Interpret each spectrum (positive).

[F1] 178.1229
major: [178.123 [C11H16NO+ (precursor)]]
moderate: [119.049 [C8H7O+ (loss of C3H9N)],80.050 [C5H6N+ (loss of C6H10O)]]
minor: [91.054 [C7H7+ (loss of C4H9NO)],118.880,150.027,105.034 [C7H5O+ (loss of C4H11N)],146.081,126.025,135.031,97.101,84.045,88.021,85.029,149.024,104.071,160.097,83.086]
-> Likely formula C11H15NO ([M+H]+, ion C11H16NO+). RT = 0.7 min

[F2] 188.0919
major: [84.045 [C4H6NO+ (loss of C4H8O3)]]
moderate: [85.029 [C4H5O2+ (loss of C4H9NO2)],128.071 [C6H10NO2+ (loss of C2H4O2)],111.044 [C6H7O2+ (loss of C2H7NO2)],188.092 [C8H14NO4+ (precursor)],126.055 [C6H8NO2+ (loss of C2H6O2)]]
minor: [170.082 [C8H12NO3+ (loss of H2O)],83.049 [C5H7O+ (loss of C3H7NO3)],146.082 [C6H12NO3+ (loss of C2H2O)],129.055 [C6H9O3+ (loss of C2H5NO)],110.060 [C6H8NO+ (loss of C2H6O3)],86.060 [C4H8NO+ (loss of C4H6O3)],87.044 [C4H7O2+ (loss of C4H7NO2)],142.087 [C7H12NO2+ (loss of CH2O2)],82.065 [C5H8N+ (loss of C3H6O4)],152.071 [C8H10NO2+ (loss of 2 H2O)],100.076 [C5H10NO+ (loss of C3H4O3)],114.055 [C5H8NO2+ (loss of C3H6O2)],98.060,96.045,130.086,170.118]
-> The ion is C8H14NO4+. Class: Organooxygen compounds. RT = 1.1 min

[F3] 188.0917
major: [128.071 [C6H10NO2+ (loss of C2H4O2)]]
moderate: [146.081 [C6H12NO3+ (loss of C2H2O)],111.044 [C6H7O2+ (loss of C2H7NO2)],114.055 [C5H8NO2+ (loss of C3H6O2)],156.066 [C7H10NO3+ (loss of CH4O)],170.081 [C8H12NO3+ (loss of H2O)]]
minor: [86.060 [C4H8NO+ (loss of C4H6O3)],84.045 [C4H6NO+ (loss of C4H8O3)],188.092 [C8H14NO4+ (precursor)],96.044 [C5H6NO+ (loss of C3H8O3)],110.060 [C6H8NO+ (loss of C2H6O3)],126.055 [C6H8NO2+ (loss of C2H6O2)],83.049 [C5H7O+ (loss of C3H7NO3)],106.086 [C4H12NO2+ (loss of C4H2O2)],98.060 [C5H8NO+ (loss of C3H6O3)],82.065 [C5H8N+ (loss of C3H6O4)],152.071,129.055,142.086,100.076,97.028,88.076]
-> The ion is C8H14NO4+. Class: Organooxygen compounds. RT = 1.5 min

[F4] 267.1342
major: [267.135 [C13H19N2O4+ (precursor)]]
moderate: [249.124 [C13H17N2O3+ (loss of H2O)]]
minor: [231.114,217.098,235.108 [C12H15N2O3+ (loss of CH4O)],221.129,203.118 [C12H15N2O+ (loss of CH2O2 + H2O)],249.087,135.092 [C8H11N2+ (loss of C5H8O4)],189.103 [C11H13N2O+ (loss of C2H6O3)],250.107 [C13H16NO4+ (loss of NH3)],91.054 [C7H7+ (loss of C6H12N2O4)],152.071 [C8H10NO2+ (loss of C5H9NO2)],231.135,75.044 [C3H7O2+ (loss of C10H12N2O2)],161.108 [C10H13N2+ (loss of C3H6O4)],147.081 [C10H11O+ (loss of C3H8N2O3)],99.044 [C5H7O2+ (loss of C8H12N2O2)],221.095,145.101 [C11H13+ (loss of C2H6N2O4)],93.070 [C7H9+ (loss of C6H10N2O4)],121.064 [C8H9O+ (loss of C5H10N2O3)]]
-> Likely formula C13H18N2O4 ([M+H]+, ion C13H19N2O4+). RT = 1.5 min

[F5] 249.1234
major: [249.124 [C13H17N2O3+ (precursor)],187.123 [C12H15N2+ (loss of CH2O3)]]
moderate: [231.113 [C13H15N2O2+ (loss of H2O)]]
minor: [158.096 [C11H12N+ (loss of C2H5NO3)],172.099 [C11H12N2+•],202.086 [C12H12NO2+ (loss of CH5NO)],213.103 [C13H13N2O+ (loss of 2 H2O)],144.081 [C10H10N+ (loss of C3H7NO3)],170.096 [C12H12N+ (loss of CH5NO3)],160.076 [C10H10NO+ (loss of C3H7NO2)],205.133,203.119,204.102,231.078,132.080,118.068]
-> Likely formula C13H16N2O3 ([M+H]+, ion C13H17N2O3+). RT = 1.7 min

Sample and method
Source given for the study: environmental samples
Acquired on: Q Exactive
Preparation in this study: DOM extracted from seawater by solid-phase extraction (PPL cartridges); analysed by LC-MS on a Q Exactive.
Sample metadata: extract: solid-phase extraction (PPL); material: coral reef seawater dissolved organic matter; method: Q Exactive LC-MS; setting: coral reef
Project: DOM - Curacao Coral Reef
